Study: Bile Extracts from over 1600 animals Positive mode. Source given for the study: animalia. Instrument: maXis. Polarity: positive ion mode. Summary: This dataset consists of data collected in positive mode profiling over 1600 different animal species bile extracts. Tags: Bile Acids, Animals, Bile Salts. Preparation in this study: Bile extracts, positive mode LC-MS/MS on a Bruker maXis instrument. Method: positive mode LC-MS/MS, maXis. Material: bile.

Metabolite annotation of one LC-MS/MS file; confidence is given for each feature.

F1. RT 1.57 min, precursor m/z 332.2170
187.1442 100 C9H19N2O2+
188.1476 15
142.1227 12 C8H16NO+
101.0712 10 C4H9N2O+
140.0576 7
128.0319 7
143.1230 6
187.1035 5
167.0731 5
189.1380 5 C12H17N2+
126.0553 5 C6H8NO2+
136.0428 4
147.1212 4
142.1510 4
150.9834 4
221.1516 4
124.0656 4
243.0948 4
152.0736 4
275.1565 4
314.1513 4
Annotation: C15H30N3O5+; most likely C15H29N3O5 as [M+H]+. No structure assigned. (p = 0.92).
Chance of each structure for C15H29N3O5 [M+H]+: Thr-Ile-Val, CCC(C)C(NC(=O)C(N)C(C)O)C(=O)NC(C(=O)O)C(C)C 0.13; Thr-Leu-Val, CC(C)CC(NC(=O)C(N)C(C)O)C(=O)NC(C(=O)O)C(C)C 0.09; something else 0.78

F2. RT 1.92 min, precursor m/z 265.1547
120.0793 100 C8H10N+
167.0824 30 C8H11N2O2+ loss of C6H10O
149.0683 17
103.0532 10 C8H7+
120.0446 8 C7H6NO+
102.0527 6
149.0237 6 C8H5O3+
121.0822 6
147.0878 6
186.1071 5
203.0736 5
234.9680 5
95.0862 5 C7H11+
100.0709 5
123.0437 5 C7H7O2+
Annotation: C14H21N2O3+; most likely C14H20N2O3 as [M+H]+. No structure assigned. Class: Carboxylic acids and derivatives. (p = 0.97)

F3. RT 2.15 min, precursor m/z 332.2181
187.1441 100 C9H19N2O2+
142.1220 28 C8H16NO+
188.1449 14
187.0963 11 C9H15O4+
143.1203 10
126.0915 8 C7H12NO+
124.1122 8 C8H14N+
217.1311 7
107.0486 7 C7H7O+
173.1310 6 C13H17+
100.0769 5 C5H10NO+
169.0746 5 C11H9N2+
189.0274 4
135.0877 4
174.1428 4
278.0979 4
263.1158 4
216.1374 4
126.1226 4
200.0591 4
158.0530 4
115.0790 4
Annotation: C15H30N3O5+; most likely C15H29N3O5 as [M+H]+. No structure assigned. (p = 0.92).
Chance of each structure for C15H29N3O5 [M+H]+: Thr-Ile-Val, CCC(C)C(NC(=O)C(N)C(C)O)C(=O)NC(C(=O)O)C(C)C 0.13; Thr-Leu-Val, CC(C)CC(NC(=O)C(N)C(C)O)C(=O)NC(C(=O)O)C(C)C 0.09; something else 0.78

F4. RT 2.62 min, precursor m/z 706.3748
345.1746 100
226.1198 85
199.1412 29
508.2405 24 C32H31FN3O2+
346.1752 20
198.1203 19
136.0736 18
248.1287 14
327.1610 12
231.1004 11
227.1185 11
328.1500 11 C23H19FN+
389.1821 10 C24H25N2O3+
171.1476 9
261.1165 9
230.1226 8 C8H16N5O3+
213.0796 7
459.2552 7
509.2171 7 C30H29N4O4+
233.1176 6
300.1459 6
362.2016 6 C23H25FN3+
Annotation: Formula C42H48FN5O4 ([M+H]+), rings plus double bonds: 21. No structure assigned.

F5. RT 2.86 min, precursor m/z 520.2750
203.1017 100 C8H15N2O4+
120.0805 32 C8H10N+
143.1175 17 C7H15N2O+
171.1113 11
136.0769 9 C8H10NO+
204.1039 9
233.1253 7
217.1324 7 C13H17N2O+
245.1291 6 C14H17N2O2+
155.0785 6
318.1432 6 C16H20N3O4+
350.1652 5 C12H24N5O7+
357.2150 5
185.0905 5 C8H13N2O3+
261.1270 4
121.0869 4
144.1236 3
Annotation: C25H38N5O7+; most likely C25H37N5O7 as [M+H]+. No structure assigned. Class: Polypeptides. (p = 0.96)

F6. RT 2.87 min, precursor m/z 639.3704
342.1613 100
245.1155 64
169.0927 17
343.1690 17
246.1134 12 C14H16NO3+
602.0242 11
227.1732 11
199.1840 10
141.1025 8 C7H13N2O+
195.1133 8 C10H15N2O2+
413.2063 7
310.1602 6
263.1057 6
343.1147 6
277.1208 5
327.1595 5
229.1192 5
249.1123 5
414.1738 5 C19H28NO9+
191.1088 4
197.1210 4
344.1721 4
Annotation: C30H51N6O9+; most likely C30H50N6O9 as [M+H]+. No structure assigned. Class: Polypeptides. (p = 0.91)

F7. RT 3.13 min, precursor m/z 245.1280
154.0743 100
120.0808 92 C8H10N+
172.1127 23 C12H14N+ loss of C2H3NO2
103.0522 18
217.1293 15
153.0663 13 C7H9N2O2+ loss of C7H8
98.0484 12
110.0746 7
155.0749 6
121.0877 5
129.1042 5
125.0671 4
122.0662 4
173.1196 4
200.1029 4
99.0594 4
170.0896 4
144.1012 3
156.0772 3
141.1036 3
130.0803 3
140.0572 3
Annotation: C14H17N2O2+; most likely C14H16N2O2 as [M+H]+. No structure assigned. Class: Carboxylic acids and derivatives. (p = 0.90).
Chance of each structure for C14H16N2O2 [M+H]+: cyclo(L-Phe-D-Pro), O=C1NC(Cc2ccccc2)C(=O)N2CCCC12 0.28; something else 0.72

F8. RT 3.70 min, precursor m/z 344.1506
191.1422 100 C13H19O+
219.1384 44 C14H19O2+
173.1330 25 C13H17+
163.1463 25 C12H19+
149.0946 21 C10H13O+
121.1017 20 C9H13+
107.0833 19
135.0751 14
192.1463 12
136.0887 10
131.0827 10
135.1167 9 C10H15+
164.1517 8
174.1359 7
220.1399 7
163.1094 6
158.1055 6
149.1343 6
150.0946 6 C6H16NOS+
105.0711 5 C8H9+
335.1309 5
122.1071 5
Annotation: Composition C16H26NO5S+; not identified further. (p = 0.93)

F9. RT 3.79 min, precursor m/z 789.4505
472.2785 100
280.1640 69 C14H22N3O3+
298.1731 67
120.0813 42 C8H10N+
185.0943 37
397.2428 32
597.3338 31
171.1133 31 C8H15N2O2+
318.1807 25 C17H24N3O3+
619.3434 24
270.1768 24 C8H24N5O5+
314.1496 23 C17H20N3O3+
615.3474 22
167.0833 21
473.2755 21
369.2486 20
714.4194 18 C36H56N7O8+ loss of C2H5NO2
332.1610 18
299.1732 17
427.2273 17
789.4451 16 C38H61N8O10+ (precursor)
143.1163 15
Annotation: C38H61N8O10+; most likely C38H60N8O10 as [M+H]+. No structure assigned. Class: Polypeptides. (p = 0.95)

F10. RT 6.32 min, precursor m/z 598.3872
184.0729 100 C5H15NO4P+
339.2872 16 C21H39O3+
104.1065 11 C5H14NO+
185.0774 7
155.0146 7
598.3860 5 C32H57NO7P+ (precursor)
125.0017 4
340.2897 4
580.3787 3
Annotation: Level 3: LPC 24:5 | C32H56NO7P | [M+H]+. The chain is known only by its carbons and double bonds.

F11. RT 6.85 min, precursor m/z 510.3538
369.3339 100 C23H45O3+
184.0715 50 C5H15NO4P+
370.3391 27
338.3383 13 C22H44NO+
104.1067 11 C5H14NO+
507.3245 8
173.0200 7 C3H10O6P+
193.1586 7 C13H21O+
507.2999 6
508.3192 5
125.0018 5
98.9828 4 H4O4P+
313.3114 4
133.1049 4
154.0393 3
198.0644 3
185.0746 3
Annotation: Composition C25H53NO7P+; not identified further. Class: Glycerophospholipids. (p = 0.98)
